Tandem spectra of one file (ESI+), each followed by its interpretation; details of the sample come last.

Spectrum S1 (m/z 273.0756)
- (83.0487,1.00) <C5H7O+>
- (125.0593,0.14) <C7H9O2+>
- (149.0229,0.15) <C8H5O3+>
- (173.0229,0.28)
- (191.0334,0.08) <C10H7O4+ (loss of C5H6O)>
- (213.0899,0.04)
- (213.1267,0.03)
- (227.1059,0.03)
- (227.1421,0.03)
- (255.0641,0.08) <C15H11O4+ (loss of H2O)>
- (255.1367,0.03)
What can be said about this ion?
Ion formula C15H13O5+; adduct and structure open. Confidence 1.00. RT = 309 s

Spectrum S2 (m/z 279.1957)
- (107.0848,0.04) <C8H11+>
- (135.1165,0.04) <C10H15+>
- (145.1010,0.06) <C11H13+>
- (149.0959,0.06) <C10H13O+>
- (159.1168,0.05) <C12H15+>
- (163.1113,0.22) <C11H15O+>
- (187.1478,0.06) <C14H19+ (loss of C3H8O3)>
- (191.1062,0.10) <C12H15O2+ (loss of C5H12O)>
- (193.1213,0.07) <C12H17O2+ (loss of C5H10O)>
- (201.1629,0.09) <C15H21+ (loss of C2H6O3)>
- (205.1219,0.11) <C13H17O2+ (loss of C4H10O)>
- (205.1581,0.11) <C14H21O+ (loss of C3H6O2)>
- (219.0999,0.04)
- (219.1375,0.10) <C14H19O2+ (loss of C3H8O)>
- (219.1737,0.30) <C15H23O+ (loss of C2H4O2)>
- (229.1582,0.14) <C16H21O+ (loss of CH6O2)>
- (237.1304,0.05)
- (247.1344,0.08)
- (247.1686,0.49) <C16H23O2+ (loss of CH4O)>
- (251.1442,0.04)
- (261.1842,0.11) <C17H25O2+ (loss of H2O)>
- (279.1948,1.00) <precursor>
What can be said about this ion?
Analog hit: Methyl jasmonate | CCC=CCC1C(=O)CCC1CC(=O)OC | [M+H]+ | delta +54.0470 | +C4H6. So [M+H]+ of C17H26O3. Treat the relationship as a lead only. RT = 551 s

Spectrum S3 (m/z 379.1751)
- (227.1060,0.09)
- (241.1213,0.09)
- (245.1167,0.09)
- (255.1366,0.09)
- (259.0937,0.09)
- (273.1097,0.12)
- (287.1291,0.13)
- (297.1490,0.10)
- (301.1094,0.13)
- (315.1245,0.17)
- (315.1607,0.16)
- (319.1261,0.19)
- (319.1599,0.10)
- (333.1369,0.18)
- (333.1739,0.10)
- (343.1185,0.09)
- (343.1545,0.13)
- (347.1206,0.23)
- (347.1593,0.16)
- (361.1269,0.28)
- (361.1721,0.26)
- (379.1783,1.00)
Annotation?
Unassigned. RT = 269 s

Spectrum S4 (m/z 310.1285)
- (138.0909,0.10) <C8H12NO+>
- (204.1003,0.05) <C12H14NO2+>
- (218.1161,0.09) <C13H16NO2+ (loss of C2H4O4)>
- (232.0958,0.13) <C13H14NO3+ (loss of C2H6O3)>
- (236.0911,0.04) <C12H14NO4+ (loss of C3H6O2)>
- (236.1276,0.04) <C13H18NO3+ (loss of C2H2O3)>
- (246.1118,0.41) <C14H16NO3+ (loss of CH2O2 + H2O)>
- (248.1268,0.06) <C14H18NO3+ (loss of CH2O3)>
- (250.1066,0.15) <C13H16NO4+ (loss of C2H4O2)>
- (260.0897,0.04)
- (264.1221,0.22) <C14H18NO4+ (loss of CH2O2)>
- (274.1062,0.13) <C15H16NO4+ (loss of 2 H2O)>
- (278.0642,0.04)
- (278.0999,0.13)
- (278.1393,0.08)
- (282.1359,0.04)
- (282.1798,0.06)
- (292.0807,0.21)
- (292.1165,0.68) <C15H18NO5+ (loss of H2O)>
- (292.1520,0.15)
- (292.1896,0.05)
- (310.1272,1.00) <precursor>
Best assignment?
Ion formula C15H20NO6+; adduct and structure open. Confidence 1.00. RT = 215 s

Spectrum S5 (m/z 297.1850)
- (119.0852,0.05) <C9H11+>
- (133.1007,0.03) <C10H13+>
- (145.1009,0.02) <C11H13+>
- (159.1161,0.03) <C12H15+>
- (195.1174,0.02)
- (197.1320,0.02) <C15H17+>
- (209.1321,0.04) <C16H17+ (loss of C4H8O2)>
- (223.1132,0.03)
- (223.1481,0.02) <C17H19+ (loss of C3H6O2)>
- (237.1276,0.09)
- (237.1631,0.05) <C18H21+ (loss of C2H4O2)>
- (241.1224,0.03) <C16H17O2+ (loss of C4H8)>
- (251.1432,0.03)
- (251.1790,0.10) <C19H23+ (loss of CH2O2)>
- (253.1945,0.04) <C19H25+ (loss of CO2)>
- (255.1376,0.04) <C17H19O2+ (loss of C3H6)>
- (265.1240,0.03)
- (269.1538,0.05)
- (269.1883,0.03) <C19H25O+ (loss of CO)>
- (279.1379,0.04)
- (279.1756,0.06)
- (297.1848,1.00) <precursor>
What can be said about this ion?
Ion formula C20H25O2+; adduct and structure open. Confidence 0.99. RT = 480 s

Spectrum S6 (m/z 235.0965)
- (133.1011,0.09) <C10H13+>
- (147.0798,0.13) <C10H11O+ (loss of C3H4O3)>
- (151.0386,0.16) <C8H7O3+ (loss of C5H8O)>
- (161.0585,0.10) <C10H9O2+ (loss of C3H6O2)>
- (161.0953,0.12) <C11H13O+ (loss of C2H2O3)>
- (161.1319,0.13)
- (165.0901,0.14) <C10H13O2+ (loss of C3H2O2)>
- (175.0748,0.58) <C11H11O2+ (loss of C2H4O2)>
- (175.1111,0.23)
- (175.1472,0.10)
- (189.1266,0.14)
- (193.0852,0.28) <C11H13O3+ (loss of C2H2O)>
- (203.1063,0.16)
- (207.1010,0.39) <C12H15O3+ (loss of CO)>
- (207.1163,0.10)
- (215.0444,0.09)
- (217.1216,0.16)
- (217.1578,0.09)
- (217.1935,0.12)
- (220.1248,0.11)
- (223.0485,0.10)
- (235.0956,1.00) <precursor>
Best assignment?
Ion formula C13H15O4+; adduct and structure open. Confidence 0.99. RT = 512 s

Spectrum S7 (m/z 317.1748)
- (137.0593,0.02) <C8H9O2+>
- (159.1162,0.03) <C12H15+>
- (215.1066,0.02) <C14H15O2+>
- (215.1427,0.02) <C15H19O+>
- (229.1217,0.02) <C15H17O2+ (loss of C4H8O2)>
- (229.1585,0.02) <C16H21O+ (loss of C3H4O3)>
- (233.1157,0.03) <C14H17O3+ (loss of C5H8O)>
- (239.1411,0.02)
- (241.1577,0.02) <C17H21O+ (loss of C2H4O3)>
- (243.1001,0.02) <C15H15O3+ (loss of C4H10O)>
- (243.1366,0.02) <C16H19O2+ (loss of C3H6O2)>
- (243.1738,0.02) <C17H23O+ (loss of C2H2O3)>
- (257.1143,0.03)
- (257.1528,0.09) <C17H21O2+ (loss of C2H4O2)>
- (261.1111,0.04) <C15H17O4+ (loss of C4H8)>
- (271.1683,0.05) <C18H23O2+ (loss of CH2O2)>
- (281.1530,0.02) <C19H21O2+ (loss of 2 H2O)>
- (285.1477,0.02) <C18H21O3+ (loss of CH4O)>
- (285.1846,0.03)
- (299.1636,0.09) <C19H23O3+ (loss of H2O)>
- (299.1959,0.08)
- (317.1737,1.00) <precursor>
What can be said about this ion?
Ion formula C19H25O4+; adduct and structure open. Confidence 0.99. RT = 482 s

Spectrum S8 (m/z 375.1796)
- (255.1012,0.03) <C16H15O3+>
- (255.1377,0.05) <C17H19O2+>
- (269.1527,0.04) <C18H21O2+>
- (283.1324,0.04) <C18H19O3+ (loss of C3H8O3)>
- (283.1690,0.04) <C19H23O2+ (loss of C2H4O4)>
- (287.1627,0.04) <C18H23O3+ (loss of C3H4O3)>
- (297.1475,0.07) <C19H21O3+ (loss of C2H6O3)>
- (297.1836,0.03) <C20H25O2+ (loss of CH2O4)>
- (301.1434,0.04)
- (311.1632,0.05) <C20H23O3+ (loss of CH2O2 + H2O)>
- (315.1228,0.05)
- (315.1582,0.09) <C19H23O4+ (loss of C2H4O2)>
- (325.1422,0.03) <C20H21O4+ (loss of CH6O2)>
- (329.1378,0.03) <C19H21O5+ (loss of C2H6O)>
- (329.1742,0.08) <C20H25O4+ (loss of CH2O2)>
- (339.1616,0.03)
- (339.1901,0.03)
- (343.1169,0.03)
- (343.1530,0.07) <C20H23O5+ (loss of CH4O)>
- (357.1683,0.11) <C21H25O5+ (loss of H2O)>
- (357.2054,0.06)
- (375.1771,1.00) <precursor>
Which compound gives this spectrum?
Ion formula C21H27O6+; adduct and structure open. Confidence 0.97. RT = 399 s

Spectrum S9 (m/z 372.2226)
- (89.0592,0.26) <C4H9O2+>
- (107.0697,0.03)
- (117.0542,1.00) <C5H9O3+>
- (133.0854,0.32) <C6H13O3+>
- (161.0805,0.11) <C7H13O4+>
- (177.1117,0.07) <C8H17O4+>
- (240.1378,0.04)
- (292.1705,0.03)
- (310.1787,0.05)
- (328.1906,0.05)
- (336.1558,0.04)
- (337.1254,0.04)
- (340.0978,0.03)
- (354.1579,0.05)
- (355.1313,0.03)
- (372.2210,0.34) <precursor>
Identity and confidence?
Ion C15H34NO9+, likely [M+NH4]+ of C15H30O9; structure open. Class: Carboxylic acids and derivatives. Confidence 0.98. RT = 222 s.
Possible structures for C15H30O9 [M+NH4]+ (probability): COC(=O)COCCOCCOCCOCCOCCOCCO 0.23; O=C(O)CCOCCOCCOCCOCCOCCOCCO 0.16; none of these 0.61

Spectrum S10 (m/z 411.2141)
- (109.0645,0.01)
- (127.0724,0.02)
- (135.0801,0.06) <C9H11O+>
- (139.0724,0.04)
- (151.0745,0.01) <C9H11O2+>
- (165.0881,0.02) <C6H9N6+>
- (173.0964,0.01) <C12H13O+>
- (177.0915,0.01)
- (183.0986,0.13) <C6H11N6O+>
- (259.1317,0.01) <C16H19O3+>
- (267.1380,0.02)
- (277.1402,0.09) <C12H17N6O2+>
- (291.1233,0.01) <C17H15N4O+>
- (351.1546,0.01) <C18H19N6O2+ (loss of C3H8O)>
- (365.1779,0.01)
- (379.1297,0.01)
- (393.1593,0.01)
- (393.2050,0.04)
- (411.2131,1.00) <precursor>
Which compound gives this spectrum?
Ion C21H27N6O3+, likely [M+H]+ of C21H26N6O3; structure open. Class: Benzene and substituted derivatives. Confidence 0.91. RT = 321 s.
Possible structures for C21H26N6O3 [M+H]+ (probability): CC(C)(c1ccc(O)cc1)c1ccc(OCC(O)CNc2nc(N)nc(N)n2)cc1 (in silico) 0.21; none of these 0.79

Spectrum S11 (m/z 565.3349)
- (84.0031,0.01)
- (121.1003,0.02) <C9H13+>
- (133.1006,0.02) <C10H13+>
- (149.0962,0.01) <C10H13O+>
- (159.0807,0.01)
- (216.9374,0.01)
- (230.0723,0.01)
- (327.6549,0.01)
- (335.2184,0.26) <C18H32NaO4+>
- (348.9570,0.01)
- (391.3223,0.01)
- (475.3011,0.14) <C26H44NaO6+ (loss of C3H6O3)>
- (533.3029,0.03)
- (534.7961,0.01)
- (565.3351,1.00) <precursor>
Which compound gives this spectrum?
Ion C29H50NaO9+, likely [M+Na]+ of C29H50O9; structure open. Confidence 0.92. RT = 596 s

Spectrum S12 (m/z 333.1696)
- (217.0850,0.05) <C13H13O3+>
- (227.1420,0.05) <C16H19O+>
- (231.1003,0.04) <C14H15O3+>
- (241.1210,0.05) <C16H17O2+ (loss of C3H8O3)>
- (241.1584,0.05) <C17H21O+ (loss of C2H4O4)>
- (245.1160,0.05) <C15H17O3+ (loss of C4H8O2)>
- (245.1520,0.05) <C16H21O2+ (loss of C3H4O3)>
- (255.0999,0.05) <C16H15O3+ (loss of C3H10O2)>
- (255.1367,0.08) <C17H19O2+ (loss of C2H6O3)>
- (259.1304,0.05)
- (269.1529,0.07) <C18H21O2+ (loss of CH2O2 + H2O)>
- (273.1094,0.09)
- (273.1470,0.13) <C17H21O3+ (loss of C2H4O2)>
- (277.1040,0.06)
- (287.1271,0.04) <C17H19O4+ (loss of C2H6O)>
- (287.1628,0.13) <C18H23O3+ (loss of CH2O2)>
- (297.1470,0.05) <C19H21O3+ (loss of 2 H2O)>
- (301.1064,0.05)
- (301.1419,0.08) <C18H21O4+ (loss of CH4O)>
- (315.1575,0.17) <C19H23O4+ (loss of H2O)>
- (315.1935,0.07)
- (333.1667,1.00) <precursor>
Identity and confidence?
Ion formula C19H25O5+; adduct and structure open. Confidence 1.00. RT = 388 s

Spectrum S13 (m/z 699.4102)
- (95.0848,0.15) <C7H11+>
- (97.0643,0.16) <C6H9O+>
- (109.1009,0.15) <C8H13+>
- (121.1007,0.21) <C9H13+>
- (133.1009,0.18) <C10H13+>
- (135.1163,0.24) <C10H15+>
- (137.0957,0.37) <C9H13O+>
- (151.0749,0.16) <C9H11O2+>
- (155.1063,1.00) <C9H15O2+>
- (161.0956,0.19) <C11H13O+>
- (163.1116,0.44) <C11H15O+>
- (181.1218,0.77) <C11H17O2+>
- (193.1212,0.15) <C12H17O2+>
- (207.1376,0.44) <C13H19O2+>
- (221.1529,0.61) <C14H21O2+>
- (233.1521,0.17) <C15H21O2+>
- (239.1637,0.23) <C14H23O3+>
- (419.2213,0.14) <C27H31O4+>
- (437.2283,0.18)
- (443.2416,0.25) <C26H35O6+>
- (455.2418,0.36) <C27H35O6+>
- (681.4000,0.15)
What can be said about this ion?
Tentative composition C40H59O10+. Confidence 0.65. RT = 380 s

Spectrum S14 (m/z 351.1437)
- (217.1210,0.05) <C14H17O2+>
- (227.1066,0.05) <C15H15O2+>
- (229.1214,0.04) <C15H17O2+>
- (231.1004,0.09) <C14H15O3+>
- (241.1219,0.05) <C16H17O2+>
- (245.1161,0.09) <C15H17O3+>
- (259.1320,0.08) <C16H19O3+ (loss of C2H4O4)>
- (269.1170,0.06) <C17H17O3+ (loss of CH6O4)>
- (273.1107,0.08) <C16H17O4+ (loss of C2H6O3)>
- (273.1470,0.05) <C17H21O3+ (loss of CH2O4)>
- (287.1264,0.13) <C17H19O4+ (loss of CH2O2 + H2O)>
- (287.1625,0.05)
- (291.1229,0.10)
- (301.1117,0.05)
- (305.1373,0.12) <C17H21O5+ (loss of CH2O2)>
- (315.1239,0.07)
- (315.1512,0.06)
- (319.1241,0.11)
- (323.1589,0.04)
- (333.1324,0.20) <C18H21O6+ (loss of H2O)>
- (333.1711,0.07)
- (351.1408,1.00) <precursor>
Identity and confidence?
Ion C18H23O7+, likely [M+H]+ of C18H22O7; structure open. Confidence 0.87. RT = 290 s

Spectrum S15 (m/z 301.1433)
- (111.0801,0.09) <C7H11O+>
- (187.0748,0.11) <C12H11O2+>
- (191.0698,0.15) <C11H11O3+>
- (199.1112,0.14) <C14H15O+>
- (213.0906,0.05) <C14H13O2+ (loss of C4H8O2)>
- (213.1270,0.10) <C15H17O+ (loss of C3H4O3)>
- (217.0855,0.12) <C13H13O3+ (loss of C5H8O)>
- (223.1114,0.06) <C16H15O+ (loss of C2H6O3)>
- (227.0703,0.07) <C14H11O3+ (loss of C4H10O)>
- (227.1068,0.06) <C15H15O2+ (loss of C3H6O2)>
- (227.1422,0.06) <C16H19O+ (loss of C2H2O3)>
- (241.0875,0.08)
- (241.1218,0.45) <C16H17O2+ (loss of C2H4O2)>
- (241.1545,0.05)
- (255.1373,0.16) <C17H19O2+ (loss of CH2O2)>
- (255.1730,0.05)
- (259.0954,0.12) <C15H15O4+ (loss of C3H6)>
- (259.1315,0.15) <C16H19O3+ (loss of C2H2O)>
- (273.1479,0.08) <C17H21O3+ (loss of CO)>
- (283.1319,0.20) <C18H19O3+ (loss of H2O)>
- (283.1679,0.11)
- (301.1432,1.00) <precursor>
Which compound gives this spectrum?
Ion formula C18H21O4+; adduct and structure open. Confidence 0.99. RT = 365 s

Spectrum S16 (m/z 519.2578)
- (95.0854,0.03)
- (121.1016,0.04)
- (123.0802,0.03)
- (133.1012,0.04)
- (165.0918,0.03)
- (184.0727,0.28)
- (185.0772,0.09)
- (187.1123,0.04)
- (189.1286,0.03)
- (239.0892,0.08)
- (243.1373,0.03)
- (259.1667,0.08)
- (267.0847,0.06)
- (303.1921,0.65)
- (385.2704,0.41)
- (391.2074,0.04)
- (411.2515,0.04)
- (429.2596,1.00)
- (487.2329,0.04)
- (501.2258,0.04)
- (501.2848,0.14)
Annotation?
No annotation. RT = 516 s

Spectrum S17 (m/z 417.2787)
- (97.1006,0.06) <C7H13+>
- (105.0695,0.04)
- (121.0643,0.06) <C8H9O+>
- (221.0955,1.00) <C16H13O+>
- (235.1115,0.04) <C17H15O+>
- (261.1267,0.04) <C19H17O+>
- (273.1260,0.04)
- (287.1431,0.03)
- (287.1789,0.09) <C22H23+>
- (288.1494,0.03)
- (297.1627,0.06)
- (301.1579,0.10) <C22H21O+>
- (315.1736,0.19) <C23H23O+>
- (346.1916,0.31) <C24H26O2+•>
- (367.2413,0.05) <C28H31+ (loss of CH6O2)>
- (369.2207,0.05) <C27H29O+ (loss of C2H8O)>
- (385.2513,0.35) <C28H33O+ (loss of CH4O)>
- (417.2778,0.56) <precursor>
Best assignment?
Level 4: C29H37O2+. RT = 663 s

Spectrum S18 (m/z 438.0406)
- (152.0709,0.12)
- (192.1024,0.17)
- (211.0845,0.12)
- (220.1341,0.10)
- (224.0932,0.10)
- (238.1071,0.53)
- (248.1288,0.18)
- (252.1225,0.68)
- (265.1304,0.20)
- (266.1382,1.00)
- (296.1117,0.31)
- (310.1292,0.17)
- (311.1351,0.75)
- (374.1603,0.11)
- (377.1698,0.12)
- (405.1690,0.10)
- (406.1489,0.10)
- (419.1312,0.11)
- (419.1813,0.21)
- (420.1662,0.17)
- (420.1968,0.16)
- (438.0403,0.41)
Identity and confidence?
No annotation. RT = 223 s

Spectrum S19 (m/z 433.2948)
- (83.0488,0.12) <C5H7O+>
- (95.0854,0.08) <C7H11+>
- (105.0694,0.06) <C8H9+>
- (107.0856,0.08) <C8H11+>
- (109.1008,0.10) <C8H13+>
- (121.1010,0.11) <C9H13+>
- (125.0596,0.10) <C7H9O2+>
- (135.1168,0.13) <C10H15+>
- (143.0698,1.00) <C7H11O3+>
- (145.1005,0.08) <C11H13+>
- (157.1012,0.06) <C12H13+>
- (159.1165,0.09) <C12H15+>
- (161.0957,0.06) <C11H13O+>
- (161.1323,0.09) <C12H17+>
- (173.0958,0.08) <C12H13O+>
- (175.1472,0.09) <C13H19+>
- (193.1580,0.07) <C13H21O+>
- (199.1484,0.07)
- (263.1417,0.10)
- (289.1573,0.06)
- (401.2290,0.07)
- (415.2666,0.12)
Identity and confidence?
Ion formula C26H41O5+; adduct and structure open. Confidence 1.00. RT = 601 s

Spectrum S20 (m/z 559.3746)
- (241.1227,0.01)
- (523.3499,0.01)
- (541.3620,0.26) <C32H49N2O5+ (loss of H2O)>
- (559.3719,1.00) <precursor>
Best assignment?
Tentative composition C32H51N2O6+. Confidence 0.71. RT = 408 s

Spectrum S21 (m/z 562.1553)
- (83.0850,0.24) <C6H11+>
- (95.0851,0.23) <C7H11+>
- (96.0803,1.00) <C6H10N+>
- (97.0642,0.33) <C6H9O+>
- (109.1007,0.21) <C8H13+>
- (114.0908,0.35) <C6H12NO+>
- (139.1113,0.43) <C9H15O+>
- (140.0700,0.20) <C7H10NO2+>
- (186.0676,0.17) <C12H10O2+•>
- (347.0012,0.26)
- (347.0800,0.17) <C10H19O13+>
- (349.0769,0.39) <C16H15NO8+•>
- (365.0903,0.20)
- (367.0875,0.37) <C16H17NO9+•>
- (377.0710,0.21) <C14H17O12+>
- (403.0644,0.21) <C19H15O10+>
- (431.0591,0.30) <C20H15O11+>
- (446.1067,0.44) <C21H20NO10+>
- (474.1014,0.93) <C22H20NO11+ (loss of C4H8O2)>
- (516.1508,0.19)
- (526.1329,0.25) <C26H24NO11+ (loss of 2 H2O)>
- (544.1428,0.48) <C26H26NO12+ (loss of H2O)>
Identity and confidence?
Level 4: C26H28NO13+. RT = 499 s

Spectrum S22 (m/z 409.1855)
- (165.0904,0.04) <C10H13O2+>
- (187.1114,0.04) <C13H15O+>
- (189.0904,0.05) <C12H13O2+>
- (229.1221,0.05) <C15H17O2+>
- (231.1011,0.05) <C14H15O3+>
- (271.0970,0.04)
- (271.1330,0.05)
- (284.0911,0.05)
- (285.1479,0.05) <C18H21O3+>
- (313.1429,0.08) <C19H21O4+ (loss of C2H8O4)>
- (317.1380,0.05) <C18H21O5+ (loss of C3H8O3)>
- (331.1524,0.08) <C19H23O5+ (loss of C2H6O3)>
- (345.1692,0.06) <C20H25O5+ (loss of CH2O2 + H2O)>
- (349.1646,0.06)
- (359.1481,0.05) <C20H23O6+ (loss of CH6O2)>
- (363.1899,0.06)
- (365.1552,0.06)
- (373.1626,0.05) <C21H25O6+ (loss of 2 H2O)>
- (377.1180,0.09)
- (377.1517,0.09)
- (391.1732,0.11) <C21H27O7+ (loss of H2O)>
- (409.1853,1.00) <precursor>
Annotation?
Ion formula C21H29O8+; adduct and structure open. Confidence 0.94. RT = 372 s

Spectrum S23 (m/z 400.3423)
- (60.0806,0.05) <C3H10N+>
- (85.0279,0.72) <C4H5O2+>
- (95.0849,0.02)
- (99.0436,0.07) <C5H7O2+>
- (109.1005,0.02)
- (127.1188,0.02)
- (144.1012,0.06) <C7H14NO2+>
- (239.2363,0.05) <C16H31O+>
- (283.2621,0.12) <C18H35O2+>
- (297.2971,0.09)
- (341.2677,0.23) <C20H37O4+ (loss of C3H9N)>
- (400.3416,1.00) <precursor>
Which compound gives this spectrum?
Level 3: CAR 16:0 | C23H45NO4 | [M+H]+. RT = 553 s

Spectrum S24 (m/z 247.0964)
- (83.0487,1.00) <C5H7O+>
- (147.0436,0.09) <C9H7O2+>
- (149.0229,0.36) <C8H5O3+ (loss of C6H10O)>
- (173.0228,0.07)
- (191.0333,0.05) <C10H7O4+ (loss of C4H8)>
- (229.0840,0.04)
- (229.1204,0.03)
Annotation?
Ion C14H15O4+, likely [M+H]+ of C14H14O4; structure open. Confidence 0.97. RT = 310 s

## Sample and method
Source given for the study: environmental samples
Acquired on: LTQ Orbitrap Elite
Study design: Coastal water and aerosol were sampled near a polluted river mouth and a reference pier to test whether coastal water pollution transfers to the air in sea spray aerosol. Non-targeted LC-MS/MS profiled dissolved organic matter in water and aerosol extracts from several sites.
Latitude and longitude as deposited: 32.87 N, 117.26 W
Material: seawater or river water
Method: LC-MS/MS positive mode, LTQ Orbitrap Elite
Extract: PPL solid-phase extraction
Setting: pier ocean water
Title: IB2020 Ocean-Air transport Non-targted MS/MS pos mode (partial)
